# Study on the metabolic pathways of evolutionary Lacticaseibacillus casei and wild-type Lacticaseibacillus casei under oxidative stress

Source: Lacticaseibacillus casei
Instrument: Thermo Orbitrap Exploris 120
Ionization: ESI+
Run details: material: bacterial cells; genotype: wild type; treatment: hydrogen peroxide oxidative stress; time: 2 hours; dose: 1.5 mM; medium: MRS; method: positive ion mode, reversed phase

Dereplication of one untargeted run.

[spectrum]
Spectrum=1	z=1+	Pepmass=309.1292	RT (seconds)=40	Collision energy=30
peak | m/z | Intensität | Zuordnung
1 | 84.0808 | 19 | C5H10N+
2 | 86.0600 | 9 | C4H8NO+
3 | 128.0706 | 19 | C6H10NO2+
4 | 130.0863 | 8 | C6H12NO2+
5 | 147.0765 | 14 | C5H11N2O3+
6 | 147.1127 | 8 | C6H15N2O2+
7 | 148.0605 | 11 | C5H10NO4+
8 | 225.0870 | 100 | C10H13N2O4+
9 | 225.1226 | 19 | 
10 | 226.0702 | 13 | C10H12NO5+
11 | 273.1079 | 18 | C11H17N2O6+
12 | 273.1447 | 11 | 
13 | 274.0927 | 15 | C11H16NO7+
14 | 292.1027 | 20 | C11H18NO8+
Result: Ion C11H21N2O8+, likely [M+H]+ of C11H20N2O8; structure open. Likely class: Carboxylic acids and derivatives. Estimated probability 0.98.

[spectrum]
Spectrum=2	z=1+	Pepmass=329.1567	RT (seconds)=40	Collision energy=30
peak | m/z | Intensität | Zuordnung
1 | 70.0651 | 10 | C4H8N+
2 | 112.0869 | 12 | C5H10N3+
3 | 113.0706 | 2 | C5H9N2O+
4 | 115.0865 | 8 | C5H11N2O+
5 | 116.0706 | 12 | C5H10NO2+
6 | 155.0451 | 13 | C6H7N2O3+
7 | 158.0924 | 36 | C6H12N3O2+
8 | 172.0715 | 5 | C6H10N3O3+
9 | 175.1189 | 22 | C6H15N4O2+
10 | 269.1245 | 4 | C11H17N4O4+
11 | 270.1081 | 4 | C11H16N3O5+
12 | 287.1345 | 2 | C11H19N4O5+
13 | 312.1292 | 9 | C12H18N5O5+
14 | 329.1556 | 100 | C12H21N6O5+ precursor
Result: Ion C12H21N6O5+, likely [M+H]+ of C12H20N6O5; structure open. Estimated probability 0.93.

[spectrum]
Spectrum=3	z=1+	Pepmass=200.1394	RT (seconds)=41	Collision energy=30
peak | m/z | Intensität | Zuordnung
1 | 73.0284 | 4 | C3H5O2+
2 | 84.0808 | 9 | C5H10N+
3 | 85.0284 | 4 | C4H5O2+
4 | 99.0553 | 12 | C4H7N2O+
5 | 127.0500 | 9 | C5H7N2O2+
6 | 129.1023 | 3 | 
7 | 140.0227 | 3 | 
8 | 152.0231 | 3 | 
9 | 155.1178 | 12 | C8H15N2O+
10 | 158.9966 | 8 | 
11 | 161.0282 | 3 | 
12 | 170.0335 | 3 | 
13 | 183.1128 | 100 | C9H15N2O2+
14 | 200.1393 | 47 | C9H18N3O2+ precursor
Result: Ion formula C9H18N3O2+; adduct and structure open. Estimated probability 1.00.
Possible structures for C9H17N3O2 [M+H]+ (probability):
3-(4-aminobutyl)-6-methylpiperazine-2,5-dione, CC1NC(=O)C(CCCCN)NC1=O, p=42%
something else, p=58%

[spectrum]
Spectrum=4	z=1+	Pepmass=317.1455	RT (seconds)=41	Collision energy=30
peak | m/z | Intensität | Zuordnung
1 | 86.0600 | 24 | C4H8NO+
2 | 101.0710 | 10 | C4H9N2O+
3 | 129.0658 | 5 | C5H9N2O2+
4 | 136.9311 | 3 | 
5 | 189.0869 | 100 | C7H13N2O4+
6 | 196.9522 | 19 | 
7 | 214.9628 | 4 | 
Result: Ion C12H21N4O6+, likely [M+H]+ of C12H20N4O6; structure open. Likely class: Carboxylic acids and derivatives. Estimated probability 0.99.
Possible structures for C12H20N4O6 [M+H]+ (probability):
CC(NC(=O)CN)C(=O)N1CC(O)CC1C(=O)NCC(=O)O (in silico), p=16%
something else, p=84%

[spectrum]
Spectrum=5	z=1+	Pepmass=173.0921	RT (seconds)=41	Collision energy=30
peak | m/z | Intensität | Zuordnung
1 | 70.0651 | 100 | C4H8N+
2 | 72.0808 | 5 | C4H10N+
3 | 84.0809 | 2 | 
4 | 127.0865 | 3 | 
5 | 173.0920 | 48 | C7H13N2O3+ precursor
Result: Ion formula C7H13N2O3+; adduct and structure open. May be an in-source fragment. Estimated probability 1.00.

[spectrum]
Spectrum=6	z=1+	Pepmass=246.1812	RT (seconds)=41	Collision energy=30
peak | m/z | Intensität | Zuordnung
1 | 70.0652 | 2 | 
2 | 72.0808 | 4 | C4H10N+
3 | 84.0808 | 100 | C5H10N+
4 | 101.1073 | 7 | C5H13N2+
5 | 129.1022 | 22 | C6H13N2O+
6 | 130.0863 | 4 | 
7 | 147.1127 | 19 | C6H15N2O2+
8 | 183.1489 | 2 | 
9 | 229.1546 | 19 | C11H21N2O3+
10 | 246.1811 | 17 | C11H24N3O3+ precursor
Result: Ion C11H24N3O3+, likely [M+H]+ of C11H23N3O3; structure open. Likely class: Carboxylic acids and derivatives. Estimated probability 0.99.
Possible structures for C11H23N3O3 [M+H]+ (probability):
Lysylvaline, CC(C)C(NC(=O)C(N)CCCCN)C(=O)O, p=30%
Valyllysine, CC(C)C(N)C(=O)NC(CCCCN)C(=O)O, p=5%
something else, p=65%

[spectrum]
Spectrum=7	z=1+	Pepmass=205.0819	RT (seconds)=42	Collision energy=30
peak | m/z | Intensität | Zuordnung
1 | 70.0288 | 25 | C3H4NO+
2 | 72.0808 | 100 | C4H10N+
3 | 74.0237 | 12 | C2H4NO2+
4 | 84.0444 | 15 | C4H6NO+
5 | 88.0393 | 12 | C3H6NO2+
6 | 90.0550 | 49 | C3H8NO2+
7 | 102.0550 | 22 | C4H8NO2+
8 | 130.0499 | 84 | C5H8NO3+
9 | 141.0658 | 19 | C6H9N2O2+
10 | 148.0604 | 83 | C5H10NO4+
11 | 159.0763 | 49 | C6H11N2O3+
12 | 170.0447 | 50 | C7H8NO4+
13 | 187.0713 | 10 | C7H11N2O4+
14 | 205.0825 | 14 | C7H13N2O5+ precursor
Result: Ion formula C7H13N2O5+; adduct and structure open. Likely class: Carboxylic acids and derivatives. Estimated probability 1.00.

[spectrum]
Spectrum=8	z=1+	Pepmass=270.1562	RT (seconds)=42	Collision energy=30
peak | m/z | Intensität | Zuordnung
1 | 70.0652 | 3 | 
2 | 156.0769 | 2 | 
3 | 210.1237 | 18 | C10H16N3O2+
4 | 211.1077 | 64 | C10H15N2O3+
5 | 228.1345 | 1 | 
6 | 236.1042 | 1 | 
7 | 253.1297 | 5 | C11H17N4O3+
8 | 270.1561 | 100 | C11H20N5O3+ precursor
Result: Ion C11H20N5O3+, likely [M+H]+ of C11H19N5O3; structure open. Likely class: Carboxylic acids and derivatives. Estimated probability 0.98.

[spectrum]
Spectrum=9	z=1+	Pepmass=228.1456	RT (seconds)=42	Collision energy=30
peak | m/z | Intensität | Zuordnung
1 | 60.0557 | 4 | 
2 | 70.0651 | 5 | C4H8N+
3 | 72.0808 | 3 | 
4 | 84.0807 | 3 | 
5 | 86.0964 | 3 | 
6 | 110.0713 | 3 | 
7 | 129.1021 | 7 | C6H13N2O+
8 | 141.1022 | 10 | C7H13N2O+
9 | 168.1132 | 5 | C8H14N3O+
10 | 169.0970 | 98 | C8H13N2O2+
11 | 186.1238 | 3 | 
12 | 211.0716 | 12 | 
13 | 211.1190 | 18 | C9H15N4O2+
14 | 228.1454 | 100 | C9H18N5O2+ precursor
Result: Ion C9H18N5O2+, likely [M+H]+ of C9H17N5O2; structure open. Likely class: Carboxylic acids and derivatives. Estimated probability 0.92.
Possible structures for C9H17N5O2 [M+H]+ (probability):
CC1NC(=O)C(CCCNC(=N)N)NC1=O (in silico), p=13%
something else, p=87%

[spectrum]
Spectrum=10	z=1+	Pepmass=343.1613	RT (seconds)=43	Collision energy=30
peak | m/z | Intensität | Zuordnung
1 | 70.0652 | 36 | C4H8N+
2 | 84.0807 | 3 | 
3 | 86.0601 | 5 | C4H8NO+
4 | 115.0866 | 2 | 
5 | 127.0866 | 100 | C6H11N2O+
6 | 129.1022 | 3 | 
7 | 155.0815 | 52 | C7H11N2O2+
8 | 189.0870 | 13 | C7H13N2O4+
9 | 209.0925 | 5 | C10H13N2O3+
10 | 251.1142 | 3 | 
11 | 268.1394 | 3 | 
12 | 286.1451 | 6 | 
Result: Ion C14H23N4O6+, likely [M+H]+ of C14H22N4O6; structure open. Likely class: Carboxylic acids and derivatives. Estimated probability 0.99.
Possible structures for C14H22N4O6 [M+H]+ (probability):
NCC(=O)N1CCCC1C(=O)N1CC(O)CC1C(=O)NCC(=O)O (in silico), p=20%
something else, p=80%

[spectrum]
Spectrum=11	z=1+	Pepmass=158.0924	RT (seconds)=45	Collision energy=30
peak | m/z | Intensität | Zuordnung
1 | 58.0652 | 1 | 
2 | 70.0651 | 6 | C4H8N+
3 | 88.0393 | 1 | C3H6NO2+
4 | 98.9754 | 1 | 
5 | 112.0869 | 19 | C5H10N3+
6 | 113.0709 | 2 | C5H9N2O+
7 | 114.9715 | 1 | 
8 | 115.0866 | 1 | C5H11N2O+
9 | 116.0706 | 1 | C5H10NO2+
10 | 141.0658 | 3 | C6H9N2O2+
11 | 158.0924 | 100 | C6H12N3O2+ precursor
Result: Ion formula C6H12N3O2+; adduct and structure open. Likely class: Carboxylic acids and derivatives. Estimated probability 1.00.

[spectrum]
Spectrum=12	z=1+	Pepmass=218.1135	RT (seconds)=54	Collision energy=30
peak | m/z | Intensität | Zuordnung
1 | 70.0650 | 14 | C4H8N+
2 | 72.0809 | 12 | C4H10N+
3 | 84.0444 | 17 | C4H6NO+
4 | 84.0808 | 17 | C5H10N+
5 | 90.0549 | 66 | C3H8NO2+
6 | 101.0710 | 65 | C4H9N2O+
7 | 129.0659 | 66 | C5H9N2O2+
8 | 129.1023 | 11 | C6H13N2O+
9 | 130.0497 | 15 | C5H8NO3+
10 | 136.9213 | 11 | 
11 | 147.0764 | 100 | C5H11N2O3+
12 | 154.0868 | 15 | 
13 | 154.9297 | 13 | 
14 | 156.0658 | 11 | C7H10NO3+
Result: Ion C8H16N3O4+, likely [M+H]+ of C8H15N3O4; structure open. Estimated probability 0.99.

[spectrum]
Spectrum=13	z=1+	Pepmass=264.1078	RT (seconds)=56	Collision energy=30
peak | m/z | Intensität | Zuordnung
1 | 60.0445 | 3 | 
2 | 70.0652 | 5 | C4H8N+
3 | 84.0444 | 4 | 
4 | 84.0808 | 4 | C5H10N+
5 | 100.0393 | 8 | C4H6NO2+
6 | 110.0714 | 4 | 
7 | 168.0654 | 22 | C8H10NO3+
8 | 186.0758 | 9 | C8H12NO4+
9 | 204.0867 | 100 | C8H14NO5+
10 | 210.0750 | 7 | 
11 | 222.0972 | 18 | C8H16NO6+
12 | 228.0867 | 6 | C10H14NO5+
13 | 246.0970 | 18 | C10H16NO6+
14 | 264.1059 | 11 | C10H18NO7+ precursor
Result: Ion formula C10H18NO7+; adduct and structure open. Estimated probability 0.98.

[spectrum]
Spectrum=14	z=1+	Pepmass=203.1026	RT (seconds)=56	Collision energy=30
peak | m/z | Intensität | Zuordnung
1 | 60.0444 | 26 | C2H6NO+
2 | 62.0601 | 27 | C2H8NO+
3 | 70.0652 | 20 | C4H8N+
4 | 72.0808 | 3 | 
5 | 84.0808 | 8 | C5H10N+
6 | 86.0965 | 10 | C5H12N+
7 | 102.0914 | 64 | C5H12NO+
8 | 103.0948 | 11 | 
9 | 116.0706 | 100 | C5H10NO2+
10 | 129.1021 | 7 | C6H13N2O+
11 | 130.0864 | 4 | 
12 | 157.0973 | 4 | 
13 | 185.0927 | 6 | C8H13N2O3+
14 | 203.1031 | 20 | C8H15N2O4+ precursor
Result: Ion C8H15N2O4+, likely [M+H]+ of C8H14N2O4; structure open. Estimated probability 0.74.
Possible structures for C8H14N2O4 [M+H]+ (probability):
Ser-Pro, NC(CO)C(=O)N1CCCC1C(=O)O, p=41%
something else, p=59%

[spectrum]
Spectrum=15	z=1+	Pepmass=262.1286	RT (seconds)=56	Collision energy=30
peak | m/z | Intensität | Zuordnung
1 | 72.0808 | 38 | C4H10N+
2 | 84.0808 | 9 | C5H10N+
3 | 97.0285 | 9 | C5H5O2+
4 | 118.0863 | 31 | C5H12NO2+
5 | 127.0391 | 13 | C6H7O3+
6 | 129.1023 | 18 | 
7 | 130.0863 | 24 | C6H12NO2+
8 | 161.0683 | 9 | 
9 | 196.0969 | 8 | C10H14NO3+
10 | 198.1125 | 24 | C10H16NO3+
11 | 216.1230 | 100 | C10H18NO4+
12 | 234.1336 | 11 | C10H20NO5+
13 | 244.1179 | 79 | C11H18NO5+
14 | 262.1282 | 50 | C11H20NO6+ precursor
Result: Ion formula C11H20NO6+; adduct and structure open. Likely class: Carboxylic acids and derivatives. Estimated probability 1.00.

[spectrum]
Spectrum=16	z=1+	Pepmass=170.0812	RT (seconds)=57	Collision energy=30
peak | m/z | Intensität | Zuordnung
1 | 134.0601 | 7 | C8H8NO+
2 | 152.0706 | 100 | C8H10NO2+
3 | 170.0811 | 36 | C8H12NO3+ precursor
Result: C8H11NO3, seen as [M+H]+; assigned to pyridoxine, Cc1ncc(CO)c(CO)c1O. Likely class: Pyridines and derivatives. Estimated probability 0.90.
Possible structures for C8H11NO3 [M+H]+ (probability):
pyridoxine, Cc1ncc(CO)c(CO)c1O, p=90%
something else, p=10%

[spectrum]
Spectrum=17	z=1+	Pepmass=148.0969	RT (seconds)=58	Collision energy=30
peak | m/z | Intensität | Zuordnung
1 | 56.0495 | 17 | C3H6N+
2 | 58.0652 | 43 | C3H8N+
3 | 59.0491 | 3 | 
4 | 74.0237 | 18 | C2H4NO2+
5 | 74.0601 | 23 | C3H8NO+
6 | 84.0444 | 44 | C4H6NO+
7 | 84.0808 | 6 | C5H10N+
8 | 102.0550 | 93 | C4H8NO2+
9 | 102.0913 | 100 | C5H12NO+
10 | 120.0808 | 8 | 
11 | 130.0499 | 22 | 
12 | 130.0862 | 5 | C6H12NO2+
13 | 148.0969 | 36 | C6H14NO3+ precursor
Result: Ion formula C6H14NO3+; adduct and structure open. Likely class: Carboxylic acids and derivatives. Estimated probability 1.00.

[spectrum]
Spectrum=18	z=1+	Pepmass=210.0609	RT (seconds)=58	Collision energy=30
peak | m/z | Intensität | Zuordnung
1 | 70.0287 | 9 | 
2 | 70.0652 | 12 | 
3 | 72.0807 | 23 | 
4 | 74.0601 | 10 | 
5 | 84.0807 | 39 | 
6 | 86.0964 | 48 | 
7 | 113.9635 | 8 | 
8 | 129.0183 | 100 | C5H5O4+
9 | 129.1023 | 55 | 
10 | 139.0024 | 30 | 
11 | 144.0657 | 8 | 
12 | 147.0289 | 43 | C5H7O5+
13 | 157.0130 | 36 | C6H5O5+
14 | 175.0236 | 33 | C6H7O6+
Result: Ion formula C6H12NO7+; adduct and structure open. Estimated probability 1.00.

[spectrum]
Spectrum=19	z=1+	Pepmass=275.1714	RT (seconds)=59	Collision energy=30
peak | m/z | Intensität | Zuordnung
1 | 70.0651 | 9 | C4H8N+
2 | 112.0869 | 100 | C5H10N3+
3 | 116.0706 | 13 | C5H10NO2+
4 | 128.0817 | 12 | C5H10N3O+
5 | 142.0974 | 11 | C6H12N3O+
6 | 156.9821 | 15 | 
7 | 158.0924 | 13 | C6H12N3O2+
8 | 164.1179 | 8 | C9H14N3+
9 | 175.1189 | 15 | C6H15N4O2+
10 | 200.9717 | 7 | 
11 | 225.1345 | 39 | C10H17N4O2+
12 | 243.1451 | 52 | C10H19N4O3+
13 | 257.1608 | 26 | C11H21N4O3+
14 | 275.1690 | 11 | C11H23N4O4+ precursor
Result: Ion C11H23N4O4+, likely [M+H]+ of C11H22N4O4; structure open. Likely class: Carboxylic acids and derivatives. Estimated probability 0.71.

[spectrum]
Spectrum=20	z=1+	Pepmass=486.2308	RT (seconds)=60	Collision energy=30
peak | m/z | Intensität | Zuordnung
1 | 70.0652 | 100 | C4H8N+
2 | 115.0866 | 15 | C5H11N2O+
3 | 141.1022 | 20 | C7H13N2O+
4 | 155.0812 | 12 | C7H11N2O2+
5 | 169.0972 | 40 | C8H13N2O2+
6 | 190.0824 | 10 | C6H12N3O4+
7 | 226.1186 | 96 | C10H16N3O3+
8 | 261.1193 | 11 | C9H17N4O5+
9 | 269.1608 | 24 | C12H21N4O3+
10 | 297.1565 | 13 | C13H21N4O4+
11 | 326.1829 | 11 | C14H24N5O4+
12 | 341.1457 | 20 | C14H21N4O6+
13 | 358.1723 | 45 | C14H24N5O6+
14 | 415.1949 | 10 | 
Result: Ion C19H32N7O8+, likely [M+H]+ of C19H31N7O8; structure open. Likely class: Polypeptides. Estimated probability 0.99.
Possible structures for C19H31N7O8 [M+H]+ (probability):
CC(N)C(=O)NCC(=O)N1CCCC1C(=O)NC(C)C(=O)NCC(=O)NC(CC(N)=O)C(=O)O (in silico), p=11%
something else, p=89%

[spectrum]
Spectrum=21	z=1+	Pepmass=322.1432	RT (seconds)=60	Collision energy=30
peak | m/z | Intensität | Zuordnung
1 | 56.0495 | 5 | C3H6N+
2 | 70.0652 | 3 | 
3 | 72.0808 | 6 | C4H10N+
4 | 74.0237 | 20 | C2H4NO2+
5 | 75.0263 | 13 | C3H7S+
6 | 102.0548 | 3 | 
7 | 129.1022 | 38 | C6H13N2O+
8 | 149.0267 | 8 | C5H9O3S+
9 | 157.0971 | 7 | C7H13N2O2+
10 | 166.0532 | 100 | C5H12NO3S+
11 | 258.1449 | 4 | 
12 | 265.1207 | 3 | 
Result: Ion C12H24N3O5S+, likely [M+H]+ of C12H23N3O5S; structure open. Likely class: Polypeptides. Estimated probability 0.95.
Possible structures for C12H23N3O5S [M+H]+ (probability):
CC(C)C(NC(=O)CN)C(=O)NC(CCS(C)=O)C(=O)O (in silico), p=11%
CC(C)C(N)C(=O)NCC(=O)NC(CCS(C)=O)C(=O)O (in silico), p=3%
something else, p=86%

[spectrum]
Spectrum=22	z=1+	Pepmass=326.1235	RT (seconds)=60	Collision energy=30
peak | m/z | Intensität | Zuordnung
1 | 97.0284 | 14 | C5H5O2+
2 | 127.0390 | 23 | C6H7O3+
3 | 136.0757 | 51 | C8H10NO+
4 | 144.0655 | 17 | C6H10NO3+
5 | 147.0440 | 11 | C9H7O2+
6 | 148.0757 | 41 | C9H10NO+
7 | 161.0683 | 14 | 
8 | 165.0546 | 71 | C9H9O3+
9 | 182.0811 | 45 | C9H12NO3+
10 | 194.0812 | 26 | C10H12NO3+
11 | 262.1075 | 15 | C14H16NO4+
12 | 280.1179 | 100 | C14H18NO5+
13 | 308.1128 | 91 | C15H18NO6+
14 | 326.1236 | 39 | C15H20NO7+ precursor
Result: Ion formula C15H20NO7+; adduct and structure open. Likely class: Carboxylic acids and derivatives. Estimated probability 1.00.

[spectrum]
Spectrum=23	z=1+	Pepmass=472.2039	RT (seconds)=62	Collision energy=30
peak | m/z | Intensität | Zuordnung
1 | 70.0652 | 26 | C4H8N+
2 | 86.0600 | 9 | C4H8NO+
3 | 127.0865 | 100 | C6H11N2O+
4 | 155.0815 | 57 | C7H11N2O2+
5 | 171.0765 | 7 | C7H11N2O3+
6 | 205.0820 | 2 | 
7 | 244.1289 | 4 | 
8 | 268.1288 | 5 | C12H18N3O4+
9 | 318.1296 | 16 | C12H20N3O7+
10 | 415.1825 | 9 | C17H27N4O8+
11 | 472.2084 | 3 | C19H30N5O9+ precursor
Result: Ion C19H30N5O9+, likely [M+H]+ of C19H29N5O9; structure open. Likely class: Polypeptides. Estimated probability 0.99.
Possible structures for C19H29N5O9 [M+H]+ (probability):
NCC(=O)N1CCCC1C(=O)N1CC(O)CC1C(=O)NCC(=O)NC(CCC(=O)O)C(=O)O (in silico), p=17%
something else, p=83%

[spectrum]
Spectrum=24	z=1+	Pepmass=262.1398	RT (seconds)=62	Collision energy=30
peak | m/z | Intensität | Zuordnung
1 | 60.0444 | 4 | C2H6NO+
2 | 72.0808 | 19 | C4H10N+
3 | 84.0808 | 4 | C5H10N+
4 | 87.0552 | 3 | 
5 | 114.0913 | 4 | C6H12NO+
6 | 118.0863 | 4 | 
7 | 129.1022 | 11 | C6H13N2O+
8 | 130.0861 | 4 | C6H12NO2+
9 | 159.1128 | 100 | C7H15N2O2+
10 | 175.1069 | 3 | 
11 | 187.1077 | 10 | C8H15N2O3+
12 | 198.0939 | 4 | 
13 | 216.1232 | 11 | 
14 | 244.1176 | 10 | 
Result: Ion C10H20N3O5+, likely [M+H]+ of C10H19N3O5; structure open. Estimated probability 0.96.
Possible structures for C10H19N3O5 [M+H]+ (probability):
Ser-Val-Gly, CC(C)C(NC(=O)C(N)CO)C(=O)NCC(=O)O, p=41%
something else, p=59%

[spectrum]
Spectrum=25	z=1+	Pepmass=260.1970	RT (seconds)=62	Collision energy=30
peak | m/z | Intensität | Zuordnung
1 | 84.0444 | 2 | 
2 | 84.0808 | 30 | C5H10N+
3 | 86.0964 | 64 | C5H12N+
4 | 101.1074 | 3 | 
5 | 129.1022 | 10 | C6H13N2O+
6 | 130.0499 | 32 | C5H8NO3+
7 | 130.0858 | 4 | C6H12NO2+
8 | 131.1181 | 2 | 
9 | 147.0764 | 100 | C5H11N2O3+
10 | 147.1124 | 12 | C6H15N2O2+
11 | 197.0918 | 7 | 
12 | 243.1703 | 5 | C12H23N2O3+
13 | 260.1972 | 7 | C12H26N3O3+ precursor
Result: Ion C12H26N3O3+, likely [M+H]+ of C12H25N3O3; structure open. Likely class: Carboxylic acids and derivatives. Estimated probability 0.97.

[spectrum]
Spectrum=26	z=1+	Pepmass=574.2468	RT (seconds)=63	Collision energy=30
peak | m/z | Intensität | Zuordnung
1 | 70.0652 | 19 | C4H8N+
2 | 101.0709 | 5 | C4H9N2O+
3 | 102.0549 | 6 | C4H8NO2+
4 | 127.0866 | 11 | C6H11N2O+
5 | 145.0607 | 6 | C5H9N2O3+
6 | 147.0764 | 19 | C5H11N2O3+
7 | 155.0815 | 24 | C7H11N2O2+
8 | 187.0712 | 5 | C7H11N2O4+
9 | 227.1027 | 11 | C10H15N2O4+
10 | 244.1291 | 100 | C10H18N3O4+
11 | 256.0934 | 6 | 
12 | 283.1402 | 5 | C12H19N4O4+
13 | 284.1239 | 6 | C12H18N3O5+
14 | 301.1507 | 37 | C12H21N4O5+
Result: Ion C22H36N7O11+, likely [M+H]+ of C22H35N7O11; structure open. Likely class: Polypeptides. Estimated probability 0.98.
Possible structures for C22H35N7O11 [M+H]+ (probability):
NCC(=O)NC(CO)C(=O)NC(CCC(=O)O)C(=O)NCC(=O)N1CCCC1C(=O)NC(CCC(N)=O)C(=O)O (in silico), p=10%
something else, p=90%

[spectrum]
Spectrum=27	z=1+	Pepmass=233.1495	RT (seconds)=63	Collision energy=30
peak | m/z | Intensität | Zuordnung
1 | 58.0652 | 20 | C3H8N+
2 | 69.0700 | 2 | 
3 | 84.0444 | 12 | C4H6NO+
4 | 86.0964 | 100 | C5H12N+
5 | 104.0706 | 31 | C4H10NO2+
6 | 120.0654 | 4 | C4H10NO3+
7 | 130.0499 | 11 | C5H8NO3+
8 | 170.0812 | 14 | C8H12NO3+
9 | 216.0864 | 8 | 
Result: Ion C10H21N2O4+, likely [M+H]+ of C10H20N2O4; structure open. Likely class: Carboxylic acids and derivatives. Estimated probability 1.00.

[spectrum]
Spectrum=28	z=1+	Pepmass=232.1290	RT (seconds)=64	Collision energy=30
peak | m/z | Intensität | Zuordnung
1 | 58.0652 | 6 | C3H8N+
2 | 60.0445 | 4 | C2H6NO+
3 | 72.0808 | 22 | C4H10N+
4 | 74.0600 | 3 | 
5 | 84.0443 | 6 | C4H6NO+
6 | 84.0807 | 6 | C5H10N+
7 | 86.0964 | 26 | C5H12N+
8 | 104.0706 | 10 | C4H10NO2+
9 | 129.1022 | 100 | C6H13N2O+
10 | 130.0499 | 4 | 
11 | 152.0707 | 6 | C8H10NO2+
12 | 157.0972 | 11 | C7H13N2O2+
13 | 173.0922 | 4 | 
14 | 198.0758 | 6 | 
Result: Ion C9H18N3O4+, likely [M+H]+ of C9H17N3O4; structure open. Likely class: Carboxylic acids and derivatives. Estimated probability 0.99.

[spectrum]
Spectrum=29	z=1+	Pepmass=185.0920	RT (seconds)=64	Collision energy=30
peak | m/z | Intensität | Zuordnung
1 | 44.0495 | 10 | C2H6N+
2 | 68.0497 | 2 | C4H6N+
3 | 86.0601 | 20 | C4H8NO+
4 | 86.0964 | 2 | C5H12N+
5 | 111.0917 | 5 | C6H11N2+
6 | 114.0550 | 12 | C5H8NO2+
7 | 117.9796 | 1 | 
8 | 137.0792 | 1 | 
9 | 139.0866 | 6 | C7H11N2O+
10 | 156.0770 | 2 | 
11 | 157.0973 | 5 | C7H13N2O2+
12 | 167.0815 | 2 | C8H11N2O2+
13 | 168.0636 | 1 | 
14 | 185.0921 | 100 | C8H13N2O3+ precursor
Result: Ion formula C8H13N2O3+; adduct and structure open. Likely class: Carboxylic acids and derivatives. Estimated probability 1.00.
Possible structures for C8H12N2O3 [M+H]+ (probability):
S,R,R-cyclo(Ala, OHPro), CC1N=C(O)C2CC(O)CN2C1=O, p=16%
something else, p=84%

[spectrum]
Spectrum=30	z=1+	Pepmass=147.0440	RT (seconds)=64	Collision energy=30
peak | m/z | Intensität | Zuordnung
1 | 84.0444 | 2 | 
2 | 84.0808 | 7 | 
3 | 91.0542 | 6 | C7H7+
4 | 103.0542 | 5 | C8H7+
5 | 119.0491 | 100 | C8H7O+
6 | 130.0862 | 6 | 
7 | 147.0440 | 53 | C9H7O2+ precursor
Result: Ion formula C9H7O2+; adduct and structure open. May be an in-source fragment. Estimated probability 1.00.

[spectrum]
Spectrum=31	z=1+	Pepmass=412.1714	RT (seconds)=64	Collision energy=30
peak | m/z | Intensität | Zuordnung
1 | 70.0652 | 17 | C4H8N+
2 | 84.0808 | 5 | C5H10N+
3 | 86.0600 | 3 | 
4 | 110.0715 | 4 | C5H8N3+
5 | 119.0493 | 3 | 
6 | 127.0863 | 4 | 
7 | 129.1022 | 6 | C6H13N2O+
8 | 136.0757 | 57 | C8H10NO+
9 | 141.1024 | 9 | C7H13N2O+
10 | 147.0439 | 5 | C9H7O2+
11 | 165.0546 | 85 | C9H9O3+
12 | 169.0972 | 8 | C8H13N2O2+
13 | 182.0811 | 100 | C9H12NO3+
14 | 244.1291 | 7 | C10H18N3O4+
Result: Ion C18H26N3O8+, likely [M+H]+ of C18H25N3O8; structure open. Estimated probability 0.97.

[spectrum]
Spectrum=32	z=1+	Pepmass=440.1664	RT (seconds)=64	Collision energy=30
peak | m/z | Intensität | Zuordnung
1 | 70.0651 | 5 | C4H8N+
2 | 84.0443 | 3 | 
3 | 84.0807 | 3 | 
4 | 110.0711 | 7 | C5H8N3+
5 | 123.0445 | 3 | 
6 | 129.1022 | 2 | 
7 | 136.0757 | 44 | C8H10NO+
8 | 147.0443 | 3 | 
9 | 165.0547 | 76 | C9H9O3+
10 | 182.0812 | 100 | C9H12NO3+
11 | 183.0839 | 2 | 
12 | 241.0809 | 5 | C10H13N2O5+
13 | 252.1090 | 2 | 
14 | 259.0930 | 3 | 
Result: Ion C19H26N3O9+, likely [M+H]+ of C19H25N3O9; structure open. Likely class: Carboxylic acids and derivatives. Estimated probability 0.99.
Possible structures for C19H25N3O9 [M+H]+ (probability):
NC(CCC(=O)NC(CCC(=O)NC(Cc1ccc(O)cc1)C(=O)O)C(=O)O)C(=O)O (in silico), p=15%
NC(CCC(=O)NC(CCC(=O)O)C(=O)NC(Cc1ccc(O)cc1)C(=O)O)C(=O)O (in silico), p=3%
something else, p=82%

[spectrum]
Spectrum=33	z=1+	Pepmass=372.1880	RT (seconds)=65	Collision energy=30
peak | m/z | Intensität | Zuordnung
1 | 70.0652 | 100 | C4H8N+
2 | 115.0865 | 7 | C5H11N2O+
3 | 127.0866 | 11 | C6H11N2O+
4 | 129.0658 | 5 | C5H9N2O2+
5 | 141.1022 | 17 | C7H13N2O+
6 | 147.0765 | 6 | C5H11N2O3+
7 | 155.0815 | 20 | C7H11N2O2+
8 | 169.0971 | 34 | C8H13N2O2+
9 | 187.1076 | 4 | C8H15N2O3+
10 | 226.1185 | 46 | C10H16N3O3+
11 | 244.1291 | 75 | C10H18N3O4+
12 | 269.1609 | 11 | C12H21N4O3+
13 | 297.1562 | 5 | C13H21N4O4+
14 | 301.1505 | 11 | C12H21N4O5+
Result: Ion C15H26N5O6+, likely [M+H]+ of C15H25N5O6; structure open. Likely class: Polypeptides. Estimated probability 0.97.
Possible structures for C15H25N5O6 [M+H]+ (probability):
CC(N)C(=O)NCC(=O)N1CCCC1C(=O)NC(C)C(=O)NCC(=O)O (in silico), p=21%
something else, p=79%
